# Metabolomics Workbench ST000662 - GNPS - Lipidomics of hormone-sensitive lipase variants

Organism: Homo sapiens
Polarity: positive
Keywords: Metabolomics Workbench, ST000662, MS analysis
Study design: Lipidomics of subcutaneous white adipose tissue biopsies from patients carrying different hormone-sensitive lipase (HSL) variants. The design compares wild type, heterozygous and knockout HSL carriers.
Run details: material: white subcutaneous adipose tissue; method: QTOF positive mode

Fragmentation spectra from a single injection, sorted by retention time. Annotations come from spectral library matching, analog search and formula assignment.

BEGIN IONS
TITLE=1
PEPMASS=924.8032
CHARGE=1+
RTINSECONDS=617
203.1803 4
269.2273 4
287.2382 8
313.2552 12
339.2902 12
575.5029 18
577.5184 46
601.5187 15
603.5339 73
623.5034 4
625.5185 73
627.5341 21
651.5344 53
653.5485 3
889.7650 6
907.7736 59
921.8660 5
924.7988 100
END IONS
Lipid: TG 56:6 (C59H102O6, [M+NH4]+).

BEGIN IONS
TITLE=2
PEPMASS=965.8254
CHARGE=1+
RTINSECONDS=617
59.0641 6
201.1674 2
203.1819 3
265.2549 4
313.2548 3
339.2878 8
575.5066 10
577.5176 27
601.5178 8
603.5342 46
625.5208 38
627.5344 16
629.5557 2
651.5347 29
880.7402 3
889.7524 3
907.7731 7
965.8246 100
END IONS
Composition C61H109N2O6+; not identified further. This ion alone may not settle the call.

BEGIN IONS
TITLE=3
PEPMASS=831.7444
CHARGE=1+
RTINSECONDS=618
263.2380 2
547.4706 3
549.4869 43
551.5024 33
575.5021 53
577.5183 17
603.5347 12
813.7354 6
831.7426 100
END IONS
C53H99O6+; most likely C53H98O6 as [M+H]+. No structure assigned. Likely class: Glycerolipids.

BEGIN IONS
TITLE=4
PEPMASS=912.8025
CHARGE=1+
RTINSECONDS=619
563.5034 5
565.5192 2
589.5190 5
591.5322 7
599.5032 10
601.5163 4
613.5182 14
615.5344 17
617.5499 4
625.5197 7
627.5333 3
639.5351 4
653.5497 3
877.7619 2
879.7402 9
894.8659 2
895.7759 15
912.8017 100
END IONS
Level 3: TG 55:5 | C58H102O6 | [M+NH4]+.

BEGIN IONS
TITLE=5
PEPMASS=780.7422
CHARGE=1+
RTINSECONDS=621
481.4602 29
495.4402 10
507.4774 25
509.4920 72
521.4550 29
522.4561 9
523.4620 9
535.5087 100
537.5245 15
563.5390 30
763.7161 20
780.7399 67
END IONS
C49H98NO5+; most likely C49H94O5 as [M+NH4]+. No structure assigned. Likely class: Glycerolipids.

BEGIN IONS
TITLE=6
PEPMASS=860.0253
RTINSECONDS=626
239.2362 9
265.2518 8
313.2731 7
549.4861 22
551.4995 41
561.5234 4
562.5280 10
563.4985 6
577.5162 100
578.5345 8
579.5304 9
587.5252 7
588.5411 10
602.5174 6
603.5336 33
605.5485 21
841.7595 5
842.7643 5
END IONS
Unknown.

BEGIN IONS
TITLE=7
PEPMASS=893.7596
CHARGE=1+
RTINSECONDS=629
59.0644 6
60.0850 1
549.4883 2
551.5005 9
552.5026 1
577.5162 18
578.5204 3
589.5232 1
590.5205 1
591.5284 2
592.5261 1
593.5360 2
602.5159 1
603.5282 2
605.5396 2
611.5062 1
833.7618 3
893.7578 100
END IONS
Ion formula probably C56H102NaO6+.

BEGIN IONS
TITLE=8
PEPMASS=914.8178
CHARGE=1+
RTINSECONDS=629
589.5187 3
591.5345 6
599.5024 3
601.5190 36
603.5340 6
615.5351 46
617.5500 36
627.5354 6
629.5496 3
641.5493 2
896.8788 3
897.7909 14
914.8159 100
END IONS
Lipid: TG 55:4 (C58H104O6, [M+NH4]+).

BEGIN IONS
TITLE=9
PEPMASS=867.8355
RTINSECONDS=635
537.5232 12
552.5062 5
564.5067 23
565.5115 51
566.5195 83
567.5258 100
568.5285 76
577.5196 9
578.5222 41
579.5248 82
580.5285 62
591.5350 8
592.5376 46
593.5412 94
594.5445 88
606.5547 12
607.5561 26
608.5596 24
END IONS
Not annotated.

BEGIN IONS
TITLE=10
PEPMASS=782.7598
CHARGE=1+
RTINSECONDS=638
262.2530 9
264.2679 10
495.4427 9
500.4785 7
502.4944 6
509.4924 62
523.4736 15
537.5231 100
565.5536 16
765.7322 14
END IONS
C49H100NO5+; most likely C49H96O5 as [M+NH4]+. No structure assigned. Likely class: Glycerolipids.

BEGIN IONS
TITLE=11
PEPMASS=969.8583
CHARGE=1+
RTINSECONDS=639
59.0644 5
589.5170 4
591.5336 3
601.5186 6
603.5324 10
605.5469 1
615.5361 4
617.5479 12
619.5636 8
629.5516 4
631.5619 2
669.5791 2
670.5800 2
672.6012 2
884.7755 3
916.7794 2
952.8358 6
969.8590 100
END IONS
Composition C61H113N2O6+; not identified further. This ion alone may not settle the call.

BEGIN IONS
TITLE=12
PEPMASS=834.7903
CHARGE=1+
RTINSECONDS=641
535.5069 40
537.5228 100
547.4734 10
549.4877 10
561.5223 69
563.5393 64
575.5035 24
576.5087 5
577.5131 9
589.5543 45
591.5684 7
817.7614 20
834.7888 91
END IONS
C53H104NO5+; most likely C53H100O5 as [M+NH4]+. No structure assigned. Likely class: Glycerolipids.

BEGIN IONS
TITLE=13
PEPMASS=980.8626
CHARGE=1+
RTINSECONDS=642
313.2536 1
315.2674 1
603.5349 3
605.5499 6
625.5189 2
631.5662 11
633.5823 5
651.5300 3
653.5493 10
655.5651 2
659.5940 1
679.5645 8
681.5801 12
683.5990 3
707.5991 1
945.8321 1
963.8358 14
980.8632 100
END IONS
triacylglycerol; TG 60:6; C63H110O6; [M+NH4]+.

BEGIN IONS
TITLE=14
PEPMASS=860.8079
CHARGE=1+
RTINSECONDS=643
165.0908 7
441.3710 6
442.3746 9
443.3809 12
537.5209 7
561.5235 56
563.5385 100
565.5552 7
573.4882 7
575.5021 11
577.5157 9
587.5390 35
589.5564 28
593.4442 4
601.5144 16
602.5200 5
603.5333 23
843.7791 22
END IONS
C55H106NO5+; most likely C55H102O5 as [M+NH4]+. No structure assigned. Likely class: Glycerolipids.

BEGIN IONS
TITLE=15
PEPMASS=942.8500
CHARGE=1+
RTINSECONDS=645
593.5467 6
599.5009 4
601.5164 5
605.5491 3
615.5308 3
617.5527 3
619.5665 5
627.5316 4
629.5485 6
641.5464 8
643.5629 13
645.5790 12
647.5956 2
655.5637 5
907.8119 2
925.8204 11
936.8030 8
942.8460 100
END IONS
triacylglycerol; TG 57:4; C60H108O6; [M+NH4]+.

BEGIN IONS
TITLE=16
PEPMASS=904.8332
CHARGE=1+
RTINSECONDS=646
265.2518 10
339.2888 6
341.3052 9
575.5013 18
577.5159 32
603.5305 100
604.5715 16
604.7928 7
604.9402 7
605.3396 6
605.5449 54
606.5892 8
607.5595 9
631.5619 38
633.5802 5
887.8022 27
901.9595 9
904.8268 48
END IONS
Level 3: TG 54:2 | C57H106O6 | [M+NH4]+. Sum composition; the individual chains are not resolved.

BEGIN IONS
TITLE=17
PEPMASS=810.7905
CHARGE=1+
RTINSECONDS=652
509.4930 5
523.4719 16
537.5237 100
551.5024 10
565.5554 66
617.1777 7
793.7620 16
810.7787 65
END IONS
Ion formula probably C51H104NO5+.

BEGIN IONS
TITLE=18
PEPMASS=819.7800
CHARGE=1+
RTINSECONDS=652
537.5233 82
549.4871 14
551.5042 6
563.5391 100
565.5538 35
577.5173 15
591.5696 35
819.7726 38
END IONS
C53H103O5+; most likely C53H102O5 as [M+H]+. No structure assigned. Likely class: Glycerolipids.

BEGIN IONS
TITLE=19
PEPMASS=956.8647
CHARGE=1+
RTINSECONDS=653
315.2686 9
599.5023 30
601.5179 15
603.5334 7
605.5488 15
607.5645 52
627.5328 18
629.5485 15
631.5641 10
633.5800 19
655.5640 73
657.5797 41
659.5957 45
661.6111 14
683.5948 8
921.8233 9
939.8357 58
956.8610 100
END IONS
[M+NH4]+ of TG 58:4, C61H110O6 (rule-based lipid annotation).

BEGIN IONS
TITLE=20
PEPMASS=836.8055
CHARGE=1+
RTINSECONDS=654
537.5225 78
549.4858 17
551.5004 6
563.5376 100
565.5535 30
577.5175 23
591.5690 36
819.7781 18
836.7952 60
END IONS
Ion formula probably C53H106NO5+.

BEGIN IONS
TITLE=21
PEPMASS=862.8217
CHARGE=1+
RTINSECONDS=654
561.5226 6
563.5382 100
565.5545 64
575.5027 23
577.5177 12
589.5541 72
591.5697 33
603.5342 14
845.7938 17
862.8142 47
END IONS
C55H104O5, [M+NH4]+: TG O-52:2 or an isomer (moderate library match). Class: ether triacylglycerol.

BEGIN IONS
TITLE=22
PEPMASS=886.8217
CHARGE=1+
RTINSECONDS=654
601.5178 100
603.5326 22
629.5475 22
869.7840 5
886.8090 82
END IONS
C57H108NO5+; most likely C57H104O5 as [M+NH4]+. No structure assigned. Likely class: Glycerolipids.

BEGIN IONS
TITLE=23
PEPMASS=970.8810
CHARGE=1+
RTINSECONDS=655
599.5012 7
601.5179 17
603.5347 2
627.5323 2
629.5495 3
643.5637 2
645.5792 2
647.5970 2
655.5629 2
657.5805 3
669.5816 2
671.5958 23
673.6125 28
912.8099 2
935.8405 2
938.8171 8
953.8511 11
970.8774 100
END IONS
Lipid: TG 59:4 (C62H112O6, [M+NH4]+).

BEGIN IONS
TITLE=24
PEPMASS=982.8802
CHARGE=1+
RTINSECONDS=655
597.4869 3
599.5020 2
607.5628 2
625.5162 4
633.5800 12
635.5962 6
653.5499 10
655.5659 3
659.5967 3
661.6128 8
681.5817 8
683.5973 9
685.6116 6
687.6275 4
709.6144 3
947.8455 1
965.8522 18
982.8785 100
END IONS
[M+NH4]+ of TG 60:5, C63H112O6 (rule-based lipid annotation).

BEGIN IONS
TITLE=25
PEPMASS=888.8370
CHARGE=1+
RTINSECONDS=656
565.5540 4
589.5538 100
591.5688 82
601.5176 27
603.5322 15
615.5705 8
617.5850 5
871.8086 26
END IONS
Ion formula probably C57H110NO5+.

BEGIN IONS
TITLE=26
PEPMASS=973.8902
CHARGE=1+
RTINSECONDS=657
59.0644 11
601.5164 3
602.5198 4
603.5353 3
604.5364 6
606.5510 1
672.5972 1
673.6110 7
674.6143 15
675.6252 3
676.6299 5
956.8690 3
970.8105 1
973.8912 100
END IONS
Composition C61H117N2O6+; not identified further. This ion alone may not settle the call.

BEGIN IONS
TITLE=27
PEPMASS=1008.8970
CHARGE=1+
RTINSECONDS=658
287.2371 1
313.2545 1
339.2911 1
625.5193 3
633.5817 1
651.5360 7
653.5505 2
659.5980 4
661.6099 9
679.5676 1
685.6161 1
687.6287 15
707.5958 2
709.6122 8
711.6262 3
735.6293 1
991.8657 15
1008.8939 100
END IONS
[M+NH4]+ of TG 62:6, C65H114O6 (rule-based lipid annotation).

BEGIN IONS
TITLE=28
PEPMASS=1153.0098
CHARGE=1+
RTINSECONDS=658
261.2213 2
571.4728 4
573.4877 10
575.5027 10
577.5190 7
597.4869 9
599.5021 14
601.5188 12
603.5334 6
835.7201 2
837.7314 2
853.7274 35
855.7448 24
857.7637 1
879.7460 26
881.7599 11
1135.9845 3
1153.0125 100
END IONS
C73H134NO8+; most likely C73H130O8 as [M+NH4]+. No structure assigned. Likely class: Glycerolipids.

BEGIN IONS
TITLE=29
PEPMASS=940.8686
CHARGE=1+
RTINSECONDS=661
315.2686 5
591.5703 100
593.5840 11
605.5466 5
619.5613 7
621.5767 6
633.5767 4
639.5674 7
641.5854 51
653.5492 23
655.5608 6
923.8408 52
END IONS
Ion formula probably C61H114NO5+.
